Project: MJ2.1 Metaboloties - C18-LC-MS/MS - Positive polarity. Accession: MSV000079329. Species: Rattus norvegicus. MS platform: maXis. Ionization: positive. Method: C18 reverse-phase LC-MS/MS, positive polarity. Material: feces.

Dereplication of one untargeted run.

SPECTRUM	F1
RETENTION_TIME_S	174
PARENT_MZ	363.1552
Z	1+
70.065 = 7 [C4H8N+]
72.081 = 3
86.097 = 10 [C5H12N+]
120.081 = 3
136.076 = 4
152.071 = 37 [C8H10NO2+]
166.086 = 42 [C9H12NO2+ (loss of C9H11NO4)]
194.081 = 100 [C10H12NO3+ (loss of C8H11NO3)]
195.085 = 5
275.138 = 12 [C15H19N2O3+ (loss of C3H4O3)]
303.134 = 9 [C16H19N2O4+ (loss of C2H4O2)]
317.149 = 5 [C17H21N2O4+ (loss of CH2O2)]
345.144 = 10 [C18H21N2O5+ (loss of H2O)]
363.157 = 6 [C18H23N2O6+ precursor]
//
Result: Best ion formula, uncertain: C18H23N2O6+. Confidence 0.50.

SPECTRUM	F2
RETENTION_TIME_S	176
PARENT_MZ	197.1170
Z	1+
67.054 = 18 [C5H7+ (loss of C6H10O3)]
81.070 = 14 [C6H9+ (loss of C5H8O3)]
83.049 = 11 [C5H7O+ (loss of C6H10O2)]
91.054 = 36 [C7H7+ (loss of C4H10O3)]
105.070 = 25 [C8H9+ (loss of C3H8O3)]
107.085 = 24 [C8H11+ (loss of C3H6O3)]
109.101 = 41 [C8H13+ (loss of C3H4O3)]
113.963 = 17
124.076 = 32
133.101 = 100 [C10H13+ (loss of CH2O2 + H2O)]
138.091 = 7
151.112 = 30 [C10H15O+ (loss of CH2O2)]
161.096 = 20 [C11H13O+ (loss of 2 H2O)]
197.116 = 7 [C11H17O3+ precursor]
//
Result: Level 3: related to the [M+H-H2O]+ ion of 3-hydroxy-4-decenoic acid, CCCCCC=CC(O)CC(=O)O, with +CO (+27.9949 Da). That gives C11H17O3+. The formula is firmer than the structure.

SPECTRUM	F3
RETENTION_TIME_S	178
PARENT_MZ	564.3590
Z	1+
70.065 = 8
86.097 = 9
87.044 = 12 [C4H7O2+]
89.060 = 100 [C4H9O2+]
107.070 = 5 [C4H11O3+]
133.086 = 66 [C6H13O3+]
177.112 = 22 [C8H17O4+]
547.333 = 5 [C24H51O13+ (loss of NH3)]
//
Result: The ion is C24H54NO13+. Class: Organooxygen compounds. Confidence 1.00.

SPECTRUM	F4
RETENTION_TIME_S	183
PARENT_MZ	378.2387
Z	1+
70.066 = 7 [C4H8N+]
72.081 = 35 [C4H10N+]
86.096 = 100 [C5H12N+]
120.081 = 21 [C8H10N+]
126.091 = 4
166.086 = 6 [C9H12NO2+]
168.101 = 7 [C9H14NO2+]
185.165 = 58 [C10H21N2O+ (loss of C10H11NO3)]
194.105 = 4
213.160 = 25 [C11H21N2O2+ (loss of C9H11NO2)]
233.165 = 10 [C14H21N2O+ (loss of C6H11NO3)]
235.108 = 13 [C12H15N2O3+ (loss of C8H17NO)]
253.118 = 19 [C12H17N2O4+ (loss of C8H15N)]
265.155 = 4 [C14H21N2O3+ (loss of C6H11NO)]
//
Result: C20H32N3O4+; most likely C20H31N3O4 as [M+H]+. No structure assigned. Class: Polypeptides. Confidence 0.97.
Candidates for C20H31N3O4 [M+H]+, with the chance of each: Ile-Val-Phe, CCC(C)C(N)C(=O)NC(C(=O)NC(Cc1ccccc1)C(=O)O)C(C)C, p=0.44; Leu-Val-Phe, CC(C)CC(N)C(=O)NC(C(=O)NC(Cc1ccccc1)C(=O)O)C(C)C, p=0.04; Val-Ile-Phe, CCC(C)C(NC(=O)C(N)C(C)C)C(=O)NC(Cc1ccccc1)C(=O)O, p=0.03; other, p=0.49

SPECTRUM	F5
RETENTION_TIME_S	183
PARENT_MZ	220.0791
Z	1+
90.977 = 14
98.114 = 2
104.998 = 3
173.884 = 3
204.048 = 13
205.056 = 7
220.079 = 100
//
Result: Unassigned.

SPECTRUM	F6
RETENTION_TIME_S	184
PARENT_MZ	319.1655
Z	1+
120.081 = 8 [C8H10N+ (loss of C9H13NO4)]
124.076 = 9 [C7H10NO+ (loss of C10H13NO3)]
150.092 = 8 [C9H12NO+ (loss of C8H11NO3)]
164.070 = 10 [C9H10NO2+ (loss of C8H13NO2)]
195.089 = 7
246.136 = 21 [C14H18N2O2+•]
247.144 = 12 [C14H19N2O2+ (loss of C3H4O2)]
256.132 = 7 [C16H18NO2+ (loss of CH5NO2)]
257.165 = 89 [C16H21N2O+ (loss of CH2O3)]
258.169 = 7
283.144 = 22 [C17H19N2O2+ (loss of 2 H2O)]
301.154 = 98 [C17H21N2O3+ (loss of H2O)]
302.162 = 8
319.165 = 100 [C17H23N2O4+ precursor]
//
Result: C17H23N2O4+; most likely C17H22N2O4 as [M+H]+. No structure assigned. Confidence 0.91.

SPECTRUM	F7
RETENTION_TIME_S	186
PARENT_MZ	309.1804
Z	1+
55.055 = 13 [C4H7+]
83.086 = 33 [C6H11+]
126.091 = 100 [C7H12NO+ (loss of C9H13NO3)]
138.091 = 3
165.074 = 3
166.086 = 30 [C9H12NO2+ (loss of C7H13NO2)]
291.170 = 52 [C16H23N2O3+ (loss of H2O)]
292.174 = 5
309.180 = 8 [C16H25N2O4+ precursor]
//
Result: Best ion formula, uncertain: C16H25N2O4+. Another ion of the same compound would help confirm this. Confidence 0.57.

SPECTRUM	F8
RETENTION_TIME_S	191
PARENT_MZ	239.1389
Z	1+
55.055 = 23 [C4H7+ (loss of C8H12N2O3)]
83.086 = 71 [C6H11+ (loss of C6H8N2O3)]
84.081 = 4 [C5H10N+ (loss of C7H9NO3)]
126.091 = 100 [C7H12NO+ (loss of C5H7NO2)]
147.117 = 3
193.086 = 4 [C11H13O3+ (loss of CH6N2)]
221.129 = 4
//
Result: The ion is C12H19N2O3+. Confidence 0.99.

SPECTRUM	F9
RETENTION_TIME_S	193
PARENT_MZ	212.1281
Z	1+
55.055 = 31 [C4H7+ (loss of C7H11NO3)]
56.965 = 10
83.086 = 66 [C6H11+ (loss of C5H7NO3)]
126.091 = 100 [C7H12NO+ (loss of C4H6O2)]
138.128 = 11 [C9H16N+ (loss of C2H2O3)]
157.041 = 13
166.047 = 25
166.123 = 20 [C10H16NO+ (loss of CH2O2)]
171.056 = 34
175.052 = 14
180.062 = 70
189.068 = 35
194.118 = 53 [C11H16NO2+ (loss of H2O)]
212.128 = 56 [C11H18NO3+ precursor]
//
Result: C11H18NO3+; most likely C11H17NO3 as [M+H]+. No structure assigned. Confidence 0.92.

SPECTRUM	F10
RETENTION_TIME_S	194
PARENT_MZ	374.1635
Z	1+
72.081 = 11
83.085 = 4
84.081 = 7
86.096 = 30
110.071 = 6
120.081 = 6
186.104 = 32 [C13H14O+•]
214.135 = 4
241.123 = 21 [C16H17O2+ (loss of CH11NO4S)]
249.159 = 6
259.106 = 5
259.133 = 100 [C16H19O3+ (loss of CH9NO3S)]
293.121 = 13 [C16H21O3S+ (loss of CH7NO3)]
321.115 = 87 [C17H21O4S+ (loss of 2 H2O + NH3)]
//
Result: The ion is C17H28NO6S+. Confidence 0.95.

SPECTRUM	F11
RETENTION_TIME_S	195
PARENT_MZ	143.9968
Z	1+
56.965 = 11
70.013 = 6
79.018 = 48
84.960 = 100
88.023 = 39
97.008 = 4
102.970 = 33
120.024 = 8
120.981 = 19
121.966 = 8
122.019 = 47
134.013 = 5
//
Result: Unknown.

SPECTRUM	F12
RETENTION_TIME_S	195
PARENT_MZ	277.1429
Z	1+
56.965 = 7
84.081 = 7
107.086 = 8 [C8H11+ (loss of C8H10O4)]
121.065 = 7 [C8H9O+ (loss of C8H12O3)]
135.080 = 94 [C9H11O+ (loss of C7H10O3)]
161.060 = 12 [C10H9O2+ (loss of C6H12O2)]
163.075 = 99 [C10H11O2+ (loss of C6H10O2)]
195.117 = 8 [C15H15+ (loss of CH6O4)]
199.112 = 12 [C14H15O+ (loss of C2H6O3)]
213.127 = 43 [C15H17O+ (loss of CH2O2 + H2O)]
231.138 = 20 [C15H19O2+ (loss of CH2O2)]
241.122 = 33 [C16H17O2+ (loss of 2 H2O)]
259.133 = 36 [C16H19O3+ (loss of H2O)]
277.142 = 100 [C16H21O4+ precursor]
//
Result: The ion is C16H21O4+. Confidence 0.99.

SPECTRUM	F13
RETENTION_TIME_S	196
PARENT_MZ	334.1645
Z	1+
107.049 = 26 [C7H7O+]
133.065 = 48 [C9H9O+]
145.065 = 8 [C10H9O+ (loss of C8H15NO4)]
161.060 = 7 [C10H9O2+ (loss of C8H15NO3)]
179.070 = 3
187.075 = 24 [C12H11O2+ (loss of C6H13NO3)]
205.086 = 12 [C12H13O3+ (loss of C6H11NO2)]
239.107 = 6 [C16H15O2+ (loss of C2H9NO3)]
263.106 = 19 [C18H15O2+ (loss of H9NO3)]
281.117 = 100 [C18H17O3+ (loss of 2 H2O + NH3)]
282.120 = 11
316.193 = 3
//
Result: C18H24NO5+; most likely C18H20O5 as [M+NH4]+. No structure assigned. Confidence 0.99.

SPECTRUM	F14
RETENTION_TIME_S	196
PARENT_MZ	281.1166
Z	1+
86.096 = 3
107.049 = 75 [C7H7O+ (loss of C11H10O2)]
120.081 = 2
133.065 = 25 [C9H9O+ (loss of C9H8O2)]
145.065 = 14 [C10H9O+ (loss of C8H8O2)]
159.080 = 7 [C11H11O+ (loss of C7H6O2)]
161.060 = 18 [C10H9O2+ (loss of C8H8O)]
187.075 = 17 [C12H11O2+ (loss of C6H6O)]
239.107 = 9 [C16H15O2+ (loss of C2H2O)]
263.106 = 27 [C18H15O2+ (loss of H2O)]
281.117 = 100 [C18H17O3+ precursor]
//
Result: The ion is C18H17O3+. Confidence 1.00.

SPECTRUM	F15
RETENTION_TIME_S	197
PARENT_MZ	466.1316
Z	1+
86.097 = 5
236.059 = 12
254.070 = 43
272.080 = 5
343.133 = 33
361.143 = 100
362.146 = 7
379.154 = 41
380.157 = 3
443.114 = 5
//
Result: No confident match or formula.

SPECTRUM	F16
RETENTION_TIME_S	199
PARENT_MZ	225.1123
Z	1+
55.055 = 3
137.060 = 100 [C8H9O2+ (loss of C4H8O2)]
138.063 = 4
161.096 = 19 [C11H13O+ (loss of CH2O2 + H2O)]
162.007 = 7
165.091 = 3
179.107 = 21 [C11H15O2+ (loss of CH2O2)]
207.102 = 29 [C12H15O3+ (loss of H2O)]
//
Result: C12H17O4+; most likely C12H16O4 as [M+H]+. No structure assigned. Confidence 0.97.

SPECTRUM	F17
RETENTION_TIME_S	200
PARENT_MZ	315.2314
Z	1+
81.070 = 21 [C6H9+]
93.070 = 20 [C7H9+]
95.085 = 25 [C7H11+]
109.101 = 28 [C8H13+]
126.091 = 24
145.101 = 20 [C11H13+ (loss of C10H18O2)]
149.060 = 36 [C9H9O2+ (loss of C12H22)]
149.096 = 83 [C10H13O+ (loss of C11H18O)]
149.133 = 26 [C11H17+ (loss of C10H14O2)]
161.133 = 38 [C12H17+ (loss of C9H14O2)]
173.096 = 100 [C12H13O+ (loss of C9H18O)]
279.211 = 26 [C21H27+ (loss of 2 H2O)]
297.221 = 71 [C21H29O+ (loss of H2O)]
315.230 = 77 [C21H31O2+ precursor]
//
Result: The ion is C21H31O2+. Confidence 1.00.

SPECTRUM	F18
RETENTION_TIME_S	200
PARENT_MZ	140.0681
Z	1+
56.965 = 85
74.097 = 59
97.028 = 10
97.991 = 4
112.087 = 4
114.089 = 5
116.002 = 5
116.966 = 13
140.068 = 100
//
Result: No confident match or formula.

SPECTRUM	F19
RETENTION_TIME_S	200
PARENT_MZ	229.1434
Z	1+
81.070 = 25 [C6H9+ (loss of C6H12O4)]
91.054 = 11 [C7H7+ (loss of C5H14O4)]
97.065 = 7 [C6H9O+ (loss of C6H12O3)]
105.070 = 14 [C8H9+ (loss of C4H12O4)]
107.086 = 7 [C8H11+ (loss of C4H10O4)]
119.086 = 17 [C9H11+ (loss of C3H10O4)]
121.101 = 12 [C9H13+ (loss of C3H8O4)]
123.117 = 21 [C9H15+ (loss of C3H6O4)]
147.117 = 100 [C11H15+ (loss of CH6O4)]
157.101 = 17 [C12H13+ (loss of H8O4)]
165.127 = 45 [C11H17O+ (loss of CH2O2 + H2O)]
175.112 = 26 [C12H15O+ (loss of 3 H2O)]
193.122 = 11 [C12H17O2+ (loss of 2 H2O)]
229.143 = 83 [C12H21O4+ precursor]
//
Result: C12H20O4, seen as [M+H]+: FA 12:2;O2. Class: fatty acid.

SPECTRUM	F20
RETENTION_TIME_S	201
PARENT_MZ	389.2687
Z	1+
81.070 = 10 [C6H9+]
93.070 = 9 [C7H9+]
95.086 = 38 [C7H11+]
105.070 = 9 [C8H9+]
157.101 = 10 [C12H13+]
159.117 = 10 [C12H15+]
175.112 = 9 [C12H15O+]
197.132 = 15 [C15H17+ (loss of C9H20O4)]
211.148 = 10 [C16H19+ (loss of C8H18O4)]
317.227 = 9 [C24H29+ (loss of H8O4)]
335.237 = 32 [C24H31O+ (loss of 3 H2O)]
353.248 = 100 [C24H33O2+ (loss of 2 H2O)]
354.251 = 13
371.258 = 68 [C24H35O3+ (loss of H2O)]
//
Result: The ion is C24H37O4+. Class: Steroids and steroid derivatives. Confidence 1.00.
